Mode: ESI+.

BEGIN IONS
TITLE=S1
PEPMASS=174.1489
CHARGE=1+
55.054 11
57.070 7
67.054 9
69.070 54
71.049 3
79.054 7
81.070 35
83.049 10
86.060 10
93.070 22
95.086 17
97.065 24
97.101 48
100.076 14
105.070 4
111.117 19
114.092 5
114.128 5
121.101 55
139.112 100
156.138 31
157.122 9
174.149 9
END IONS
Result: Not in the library, but it fragments like Allyl hexanoate (C=CCOC(=O)CCCCC) offset by +17.0265 = +H3N. That gives C9H20NO2+. Reads as ammonia added, most simply the ammonium adduct of the same compound. The link is tentative. Elutes at 3.6 min.
Peaks:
m/z 55.054 C4H7+ (loss of C5H13NO2)
m/z 57.070 C4H9+ (loss of C5H11NO2)
m/z 67.054 C5H7+ (loss of C4H13NO2)
m/z 69.070 C5H9+ (loss of C4H11NO2)
m/z 71.049 C4H7O+ (loss of C5H13NO)
m/z 79.054 C6H7+ (loss of C3H13NO2)
m/z 81.070 C6H9+ (loss of C3H11NO2)
m/z 83.049 C5H7O+ (loss of C4H13NO)
m/z 86.060 C4H8NO+ (loss of C5H12O)
m/z 93.070 C7H9+ (loss of C2H11NO2)
m/z 95.086 C7H11+ (loss of C2H9NO2)
m/z 97.065 C6H9O+ (loss of C3H11NO)
m/z 97.101 C7H13+ (loss of C2H7NO2)
m/z 100.076 C5H10NO+ (loss of C4H10O)
m/z 111.117 C8H15+ (loss of CH5NO2)
m/z 114.092 C6H12NO+ (loss of C3H8O)
m/z 114.128 C7H16N+ (loss of C2H4O2)
m/z 121.101 C9H13+ (loss of 2 H2O + NH3)
m/z 139.112 C9H15O+ (loss of H2O + NH3)
m/z 156.138 C9H18NO+ (loss of H2O)
m/z 157.122 C9H17O2+ (loss of NH3)
m/z 174.149 C9H20NO2+ (precursor)

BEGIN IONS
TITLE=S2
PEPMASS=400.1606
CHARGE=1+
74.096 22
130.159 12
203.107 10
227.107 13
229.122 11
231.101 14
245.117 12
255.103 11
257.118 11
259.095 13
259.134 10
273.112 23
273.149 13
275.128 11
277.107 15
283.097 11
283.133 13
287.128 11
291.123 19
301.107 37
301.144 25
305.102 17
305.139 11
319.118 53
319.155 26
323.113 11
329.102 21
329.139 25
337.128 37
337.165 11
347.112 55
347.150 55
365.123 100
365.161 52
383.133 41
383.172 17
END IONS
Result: Composition C18H26NO9+; not identified further. Elutes at 3.6 min.
Peaks:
m/z 203.107 C13H15O2+ (loss of C5H11NO7)
m/z 227.107 C15H15O2+ (loss of C3H11NO7)
m/z 229.122 C15H17O2+ (loss of C3H9NO7)
m/z 231.101 C14H15O3+ (loss of C4H11NO6)
m/z 245.117 C15H17O3+ (loss of C3H9NO6)
m/z 255.103 C16H15O3+ (loss of C2H11NO6)
m/z 257.118 C16H17O3+ (loss of C2H9NO6)
m/z 259.095 C15H15O4+ (loss of C3H11NO5)
m/z 259.134 C16H19O3+ (loss of C2H7NO6)
m/z 273.112 C16H17O4+ (loss of C2H9NO5)
m/z 273.149 C17H21O3+ (loss of CH5NO6)
m/z 275.128 C16H19O4+ (loss of C2H7NO5)
m/z 277.107 C15H17O5+ (loss of C3H9NO4)
m/z 283.097 C17H15O4+ (loss of CH11NO5)
m/z 287.128 C17H19O4+ (loss of CH7NO5)
m/z 291.123 C16H19O5+ (loss of C2H7NO4)
m/z 301.107 C17H17O5+ (loss of CH9NO4)
m/z 305.102 C16H17O6+ (loss of C2H9NO3)
m/z 305.139 C17H21O5+ (loss of CH5NO4)
m/z 319.118 C17H19O6+ (loss of CH7NO3)
m/z 323.113 C16H19O7+ (loss of C2H7NO2)
m/z 329.102 C18H17O6+ (loss of H9NO3)
m/z 337.128 C17H21O7+ (loss of CH5NO2)
m/z 347.112 C18H19O7+ (loss of 2 H2O + NH3)
m/z 365.123 C18H21O8+ (loss of H2O + NH3)
m/z 383.133 C18H23O9+ (loss of NH3)

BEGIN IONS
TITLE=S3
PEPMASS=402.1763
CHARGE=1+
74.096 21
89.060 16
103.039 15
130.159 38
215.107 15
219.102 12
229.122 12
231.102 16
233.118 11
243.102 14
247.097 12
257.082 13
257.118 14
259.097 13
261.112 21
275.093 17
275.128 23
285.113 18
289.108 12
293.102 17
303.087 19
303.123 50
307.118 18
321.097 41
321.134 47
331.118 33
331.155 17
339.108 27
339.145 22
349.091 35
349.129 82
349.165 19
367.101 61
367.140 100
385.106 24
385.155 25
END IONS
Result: Composition C18H28NO9+; not identified further. Elutes at 3.5 min.
Peaks:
m/z 89.060 C4H9O2+
m/z 103.039 C4H7O3+
m/z 215.107 C14H15O2+ (loss of C4H13NO7)
m/z 219.102 C13H15O3+ (loss of C5H13NO6)
m/z 229.122 C15H17O2+ (loss of C3H11NO7)
m/z 233.118 C14H17O3+ (loss of C4H11NO6)
m/z 243.102 C15H15O3+ (loss of C3H13NO6)
m/z 257.082 C15H13O4+ (loss of C3H15NO5)
m/z 257.118 C16H17O3+ (loss of C2H11NO6)
m/z 259.097 C15H15O4+ (loss of C3H13NO5)
m/z 261.112 C15H17O4+ (loss of C3H11NO5)
m/z 275.093 C15H15O5+ (loss of C3H13NO4)
m/z 275.128 C16H19O4+ (loss of C2H9NO5)
m/z 285.113 C17H17O4+ (loss of CH11NO5)
m/z 289.108 C16H17O5+ (loss of C2H11NO4)
m/z 293.102 C15H17O6+ (loss of C3H11NO3)
m/z 303.087 C16H15O6+ (loss of C2H13NO3)
m/z 303.123 C17H19O5+ (loss of CH9NO4)
m/z 307.118 C16H19O6+ (loss of C2H9NO3)
m/z 321.097 C16H17O7+ (loss of C2H11NO2)
m/z 321.134 C17H21O6+ (loss of CH7NO3)
m/z 331.118 C18H19O6+ (loss of H9NO3)
m/z 339.108 C16H19O8+ (loss of C2H9NO)
m/z 339.145 C17H23O7+ (loss of CH5NO2)
m/z 349.129 C18H21O7+ (loss of 2 H2O + NH3)
m/z 367.140 C18H23O8+ (loss of H2O + NH3)

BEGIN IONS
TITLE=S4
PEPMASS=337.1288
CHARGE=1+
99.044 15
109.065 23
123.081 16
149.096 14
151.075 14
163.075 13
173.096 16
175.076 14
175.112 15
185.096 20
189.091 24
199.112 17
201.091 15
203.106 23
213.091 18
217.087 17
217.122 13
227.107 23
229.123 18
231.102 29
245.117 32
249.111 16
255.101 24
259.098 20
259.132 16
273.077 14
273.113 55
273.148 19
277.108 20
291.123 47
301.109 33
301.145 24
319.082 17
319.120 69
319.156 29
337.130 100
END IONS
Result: Composition C17H21O7+; not identified further. Elutes at 3.5 min.
Peaks:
m/z 99.044 C5H7O2+
m/z 109.065 C7H9O+
m/z 123.081 C8H11O+
m/z 149.096 C10H13O+ (loss of C7H8O6)
m/z 151.075 C9H11O2+ (loss of C8H10O5)
m/z 163.075 C10H11O2+ (loss of C7H10O5)
m/z 173.096 C12H13O+ (loss of C5H8O6)
m/z 175.076 C11H11O2+ (loss of C6H10O5)
m/z 175.112 C12H15O+ (loss of C5H6O6)
m/z 185.096 C13H13O+ (loss of C4H8O6)
m/z 189.091 C12H13O2+ (loss of C5H8O5)
m/z 199.112 C14H15O+ (loss of C3H6O6)
m/z 201.091 C13H13O2+ (loss of C4H8O5)
m/z 203.106 C13H15O2+ (loss of C4H6O5)
m/z 213.091 C14H13O2+ (loss of C3H8O5)
m/z 217.087 C13H13O3+ (loss of C4H8O4)
m/z 217.122 C14H17O2+ (loss of C3H4O5)
m/z 227.107 C15H15O2+ (loss of C2H6O5)
m/z 229.123 C15H17O2+ (loss of C2H4O5)
m/z 231.102 C14H15O3+ (loss of C3H6O4)
m/z 245.117 C15H17O3+ (loss of C2H4O4)
m/z 249.111 C14H17O4+ (loss of C3H4O3)
m/z 255.101 C16H15O3+ (loss of CH6O4)
m/z 259.098 C15H15O4+ (loss of C2H6O3)
m/z 259.132 C16H19O3+ (loss of CH2O4)
m/z 273.077 C15H13O5+ (loss of C2H8O2)
m/z 273.113 C16H17O4+ (loss of CH2O2 + H2O)
m/z 277.108 C15H17O5+ (loss of C2H4O2)
m/z 291.123 C16H19O5+ (loss of CH2O2)
m/z 301.109 C17H17O5+ (loss of 2 H2O)
m/z 319.120 C17H19O6+ (loss of H2O)
m/z 337.130 C17H21O7+ (precursor)

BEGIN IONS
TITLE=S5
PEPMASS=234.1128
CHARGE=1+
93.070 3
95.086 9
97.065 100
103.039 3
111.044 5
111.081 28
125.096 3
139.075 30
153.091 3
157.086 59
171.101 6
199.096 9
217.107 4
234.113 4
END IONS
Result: Composition C13H16NO3+; not identified further. Elutes at 3.4 min.
Peaks:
m/z 95.086 C7H11+ (loss of C6H5NO3)
m/z 97.065 C6H9O+ (loss of C7H7NO2)
m/z 111.044 C6H7O2+ (loss of C7H9NO)
m/z 111.081 C7H11O+ (loss of C6H5NO2)
m/z 139.075 C8H11O2+ (loss of C5H5NO)
m/z 157.086 C8H13O3+ (loss of C5H3N)
m/z 234.113 C13H16NO3+ (precursor)

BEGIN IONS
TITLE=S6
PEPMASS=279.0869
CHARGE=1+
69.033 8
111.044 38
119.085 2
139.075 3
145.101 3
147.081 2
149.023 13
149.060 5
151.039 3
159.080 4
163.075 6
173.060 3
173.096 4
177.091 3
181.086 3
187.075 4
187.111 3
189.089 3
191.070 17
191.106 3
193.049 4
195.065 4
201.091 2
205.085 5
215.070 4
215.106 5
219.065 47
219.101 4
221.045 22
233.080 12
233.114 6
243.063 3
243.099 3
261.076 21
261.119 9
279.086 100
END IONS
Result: Composition C14H15O6+; not identified further. Elutes at 3.2 min.
Peaks:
m/z 69.033 C4H5O+
m/z 111.044 C6H7O2+ (loss of C8H8O4)
m/z 119.085 C9H11+ (loss of C5H4O6)
m/z 139.075 C8H11O2+ (loss of C6H4O4)
m/z 145.101 C11H13+ (loss of C3H2O6)
m/z 147.081 C10H11O+ (loss of C4H4O5)
m/z 149.023 C8H5O3+ (loss of C6H10O3)
m/z 149.060 C9H9O2+ (loss of C5H6O4)
m/z 151.039 C8H7O3+ (loss of C6H8O3)
m/z 159.080 C11H11O+ (loss of C3H4O5)
m/z 163.075 C10H11O2+ (loss of C4H4O4)
m/z 173.060 C11H9O2+ (loss of C3H6O4)
m/z 173.096 C12H13O+ (loss of C2H2O5)
m/z 177.091 C11H13O2+ (loss of C3H2O4)
m/z 181.086 C10H13O3+ (loss of C4H2O3)
m/z 187.075 C12H11O2+ (loss of C2H4O4)
m/z 191.070 C11H11O3+ (loss of C3H4O3)
m/z 191.106 C12H15O2+ (loss of C2O4)
m/z 193.049 C10H9O4+ (loss of C4H6O2)
m/z 195.065 C10H11O4+ (loss of C4H4O2)
m/z 201.091 C13H13O2+ (loss of CH2O4)
m/z 205.085 C12H13O3+ (loss of C2H2O3)
m/z 215.070 C13H11O3+ (loss of CH2O2 + H2O)
m/z 219.065 C12H11O4+ (loss of C2H4O2)
m/z 221.045 C11H9O5+ (loss of C3H6O)
m/z 233.080 C13H13O4+ (loss of CH2O2)
m/z 261.076 C14H13O5+ (loss of H2O)
m/z 279.086 C14H15O6+ (precursor)

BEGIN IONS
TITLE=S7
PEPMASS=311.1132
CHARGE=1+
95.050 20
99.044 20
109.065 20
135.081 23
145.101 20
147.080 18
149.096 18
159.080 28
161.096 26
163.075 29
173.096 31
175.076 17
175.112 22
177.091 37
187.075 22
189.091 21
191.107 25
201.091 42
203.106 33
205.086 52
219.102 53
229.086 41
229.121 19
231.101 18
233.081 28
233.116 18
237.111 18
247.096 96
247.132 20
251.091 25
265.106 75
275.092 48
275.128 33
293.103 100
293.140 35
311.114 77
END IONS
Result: Composition C15H19O7+; not identified further. Elutes at 3.3 min.
Peaks:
m/z 95.050 C6H7O+
m/z 99.044 C5H7O2+
m/z 109.065 C7H9O+
m/z 135.081 C9H11O+ (loss of C6H8O6)
m/z 145.101 C11H13+ (loss of C4H6O7)
m/z 147.080 C10H11O+ (loss of C5H8O6)
m/z 149.096 C10H13O+ (loss of C5H6O6)
m/z 159.080 C11H11O+ (loss of C4H8O6)
m/z 161.096 C11H13O+ (loss of C4H6O6)
m/z 163.075 C10H11O2+ (loss of C5H8O5)
m/z 173.096 C12H13O+ (loss of C3H6O6)
m/z 175.076 C11H11O2+ (loss of C4H8O5)
m/z 175.112 C12H15O+ (loss of C3H4O6)
m/z 177.091 C11H13O2+ (loss of C4H6O5)
m/z 187.075 C12H11O2+ (loss of C3H8O5)
m/z 189.091 C12H13O2+ (loss of C3H6O5)
m/z 191.107 C12H15O2+ (loss of C3H4O5)
m/z 201.091 C13H13O2+ (loss of C2H6O5)
m/z 203.106 C13H15O2+ (loss of C2H4O5)
m/z 205.086 C12H13O3+ (loss of C3H6O4)
m/z 219.102 C13H15O3+ (loss of C2H4O4)
m/z 229.086 C14H13O3+ (loss of CH6O4)
m/z 231.101 C14H15O3+ (loss of CH4O4)
m/z 233.081 C13H13O4+ (loss of C2H6O3)
m/z 233.116 C14H17O3+ (loss of CH2O4)
m/z 237.111 C13H17O4+ (loss of C2H2O3)
m/z 247.096 C14H15O4+ (loss of CH2O2 + H2O)
m/z 251.091 C13H15O5+ (loss of C2H4O2)
m/z 265.106 C14H17O5+ (loss of CH2O2)
m/z 275.092 C15H15O5+ (loss of 2 H2O)
m/z 293.103 C15H17O6+ (loss of H2O)
m/z 311.114 C15H19O7+ (precursor)

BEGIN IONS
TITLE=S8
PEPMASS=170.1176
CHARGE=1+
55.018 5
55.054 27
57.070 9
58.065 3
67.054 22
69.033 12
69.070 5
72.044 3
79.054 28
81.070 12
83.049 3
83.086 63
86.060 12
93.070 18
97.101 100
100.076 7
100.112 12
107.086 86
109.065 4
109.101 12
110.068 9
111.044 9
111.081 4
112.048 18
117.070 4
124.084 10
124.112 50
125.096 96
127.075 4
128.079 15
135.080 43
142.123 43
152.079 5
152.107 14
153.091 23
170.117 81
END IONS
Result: Composition C9H16NO2+; not identified further. Elutes at 3.5 min.
Peaks:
m/z 55.018 C3H3O+ (loss of C6H13NO)
m/z 55.054 C4H7+ (loss of C5H9NO2)
m/z 57.070 C4H9+ (loss of C5H7NO2)
m/z 67.054 C5H7+ (loss of C4H9NO2)
m/z 69.033 C4H5O+ (loss of C5H11NO)
m/z 69.070 C5H9+ (loss of C4H7NO2)
m/z 79.054 C6H7+ (loss of C3H9NO2)
m/z 81.070 C6H9+ (loss of C3H7NO2)
m/z 83.086 C6H11+ (loss of C3H5NO2)
m/z 86.060 C4H8NO+ (loss of C5H8O)
m/z 93.070 C7H9+ (loss of C2H7NO2)
m/z 97.101 C7H13+ (loss of C2H3NO2)
m/z 100.076 C5H10NO+ (loss of C4H6O)
m/z 100.112 C6H14N+ (loss of C3H2O2)
m/z 107.086 C8H11+ (loss of CH5NO2)
m/z 109.101 C8H13+ (loss of CH3NO2)
m/z 111.044 C6H7O2+ (loss of C3H9N)
m/z 111.081 C7H11O+ (loss of C2H5NO)
m/z 117.070 C9H9+ (loss of 2 H2O + NH3)
m/z 124.112 C8H14N+ (loss of CH2O2)
m/z 125.096 C8H13O+ (loss of CH3NO)
m/z 135.080 C9H11O+ (loss of H2O + NH3)
m/z 142.123 C8H16NO+ (loss of CO)
m/z 152.107 C9H14NO+ (loss of H2O)
m/z 153.091 C9H13O2+ (loss of NH3)
m/z 170.117 C9H16NO2+ (precursor)

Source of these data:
Organism listed for the study: Cyanobacteria
Mass spectrometer: Q Exactive
Study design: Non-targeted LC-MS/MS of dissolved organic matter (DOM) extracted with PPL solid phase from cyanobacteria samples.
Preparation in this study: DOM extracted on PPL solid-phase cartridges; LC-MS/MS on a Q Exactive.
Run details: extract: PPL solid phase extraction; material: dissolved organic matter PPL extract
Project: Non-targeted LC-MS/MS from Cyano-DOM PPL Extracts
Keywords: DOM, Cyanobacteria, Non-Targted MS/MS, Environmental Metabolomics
